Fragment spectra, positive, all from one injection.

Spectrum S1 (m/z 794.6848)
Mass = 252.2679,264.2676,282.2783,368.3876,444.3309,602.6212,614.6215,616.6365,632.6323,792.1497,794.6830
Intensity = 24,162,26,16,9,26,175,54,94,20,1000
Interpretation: Ion C48H92NO7+, likely [M+H-H2O]+ of C48H93NO8; structure open. Class: Sphingolipids. Observed at 502 s.
Fragment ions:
- 794.6830: precursor
- 632.6323: C42H82NO2+
- 616.6365: C42H82NO+
- 614.6215: C42H80NO+
- 602.6212: C41H80NO+
- 444.3309: C24H46NO6+
- 368.3876: C24H50NO+
- 282.2783: C18H36NO+
- 264.2676: C18H34N+
- 252.2679: C17H34N+

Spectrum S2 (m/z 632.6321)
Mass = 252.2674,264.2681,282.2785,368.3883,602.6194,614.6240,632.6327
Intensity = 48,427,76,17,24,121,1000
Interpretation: The ion is C42H82NO2+. Class: Sphingolipids. Observed at 501 s.
Fragment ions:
- 632.6327: precursor
- 614.6240: C42H80NO+
- 602.6194: C41H80NO+
- 368.3883: C24H50NO+
- 282.2785: C18H36NO+
- 264.2681: C18H34N+
- 252.2674: C17H34N+

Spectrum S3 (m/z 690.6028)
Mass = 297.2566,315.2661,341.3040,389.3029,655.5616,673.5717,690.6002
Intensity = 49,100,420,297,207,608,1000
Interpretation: [M+NH4]+ of DG 18:0_22:4, C43H76O5 (rule-based lipid annotation). Observed at 504 s.
Fragment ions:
- 690.6002: precursor
- 673.5717: C43H77O5+
- 655.5616: C43H75O4+
- 389.3029: C25H41O3+
- 341.3040: C21H41O3+
- 315.2661: C22H35O+
- 297.2566: C22H33+

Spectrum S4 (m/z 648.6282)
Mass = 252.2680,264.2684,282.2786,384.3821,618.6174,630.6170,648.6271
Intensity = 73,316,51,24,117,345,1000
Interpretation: Cer 18:1;O2/24:1, C42H81NO3, [M+H]+; ceramide by its class-specific fragments. Observed at 496 s.
Fragment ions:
- 648.6271: precursor
- 630.6170: C42H80NO2+
- 618.6174: C41H80NO2+
- 384.3821: C24H50NO2+
- 282.2786: C18H36NO+
- 264.2684: C18H34N+
- 252.2680: C17H34N+

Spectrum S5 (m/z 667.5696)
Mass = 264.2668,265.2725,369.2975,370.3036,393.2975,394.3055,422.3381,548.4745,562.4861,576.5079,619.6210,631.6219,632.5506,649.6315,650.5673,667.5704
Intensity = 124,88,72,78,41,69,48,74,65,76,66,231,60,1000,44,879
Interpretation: No annotation. Observed at 499 s.

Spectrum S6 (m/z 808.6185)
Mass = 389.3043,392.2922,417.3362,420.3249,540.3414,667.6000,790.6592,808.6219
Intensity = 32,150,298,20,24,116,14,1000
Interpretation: Ion C47H87NO7P+, likely [M+H]+ of C47H86NO7P; structure open. Class: Glycerophospholipids. Observed at 492 s.
Fragment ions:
- 808.6219: precursor
- 667.6000: C45H79O3+
- 540.3414: C29H51NO6P+
- 417.3362: C27H45O3+
- 389.3043: C25H41O3+

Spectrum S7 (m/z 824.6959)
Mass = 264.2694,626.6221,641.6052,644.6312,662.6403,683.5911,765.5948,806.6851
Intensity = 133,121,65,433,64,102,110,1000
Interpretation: [M+H]+ of HexCer 43:2;O2, C49H93NO8. Observed at 492 s.
Fragment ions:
- 806.6851: C49H92NO7+
- 662.6403: C43H84NO3+
- 644.6312: C43H82NO2+
- 641.6052: C40H81O5+
- 626.6221: C43H80NO+
- 264.2694: C18H34N+

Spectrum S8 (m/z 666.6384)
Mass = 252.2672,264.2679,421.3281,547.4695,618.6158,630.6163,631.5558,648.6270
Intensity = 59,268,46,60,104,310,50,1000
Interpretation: [M+H]+ of Cer 42:1;O3, C42H83NO4. Observed at 496 s.
Fragment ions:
- 648.6270: C42H82NO3+
- 630.6163: C42H80NO2+
- 618.6158: C41H80NO2+
- 264.2679: C18H34N+
- 252.2672: C17H34N+

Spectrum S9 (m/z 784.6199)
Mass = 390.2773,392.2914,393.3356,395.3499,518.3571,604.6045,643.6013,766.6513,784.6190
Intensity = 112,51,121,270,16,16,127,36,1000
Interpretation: Ion C45H87NO7P+, likely [M+H]+ of C45H86NO7P; structure open. Class: Glycerophospholipids. Observed at 504 s.
Fragment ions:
- 784.6190: precursor
- 643.6013: C43H79O3+
- 604.6045: C40H78NO2+
- 518.3571: C27H53NO6P+
- 395.3499: C25H47O3+
- 393.3356: C25H45O3+
- 392.2914: C20H43NO4P+

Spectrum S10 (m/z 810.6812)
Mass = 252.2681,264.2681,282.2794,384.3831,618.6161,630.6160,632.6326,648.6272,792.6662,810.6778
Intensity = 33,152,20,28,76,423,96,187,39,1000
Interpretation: hexosylceramide; HexCer 18:1;O2/24:1; C48H91NO8; [M+H]+. Observed at 497 s.
Fragment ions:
- 810.6778: precursor
- 792.6662: C48H90NO7+
- 648.6272: C42H82NO3+
- 632.6326: C42H82NO2+
- 630.6160: C42H80NO2+
- 618.6161: C41H80NO2+
- 384.3831: C24H50NO2+
- 282.2794: C18H36NO+
- 264.2681: C18H34N+
- 252.2681: C17H34N+

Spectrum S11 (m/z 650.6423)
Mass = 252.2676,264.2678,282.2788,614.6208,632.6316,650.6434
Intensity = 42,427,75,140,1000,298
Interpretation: Cer 18:1;O2/24:0, C42H83NO3, [M+H]+; ceramide by its class-specific fragments. Observed at 503 s.
Fragment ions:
- 650.6434: precursor
- 632.6316: C42H82NO2+
- 614.6208: C42H80NO+
- 282.2788: C18H36NO+
- 264.2678: C18H34N+
- 252.2676: C17H34N+

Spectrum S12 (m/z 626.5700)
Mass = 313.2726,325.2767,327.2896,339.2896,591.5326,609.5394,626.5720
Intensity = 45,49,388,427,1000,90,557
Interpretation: Head-group and chain ions give diacylglycerol: DG 17:0_18:1, C38H72O5, [M+NH4]+. Observed at 494 s.
Fragment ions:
- 626.5720: precursor
- 591.5326: C38H71O4+
- 339.2896: C21H39O3+
- 327.2896: C20H39O3+
- 313.2726: C19H37O3+

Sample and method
Organism or sample type: Mus musculus
Treatment: high-fat diet
Material: sciatic nerve
Strain: C57BL/6
Time: 16 weeks of age
Data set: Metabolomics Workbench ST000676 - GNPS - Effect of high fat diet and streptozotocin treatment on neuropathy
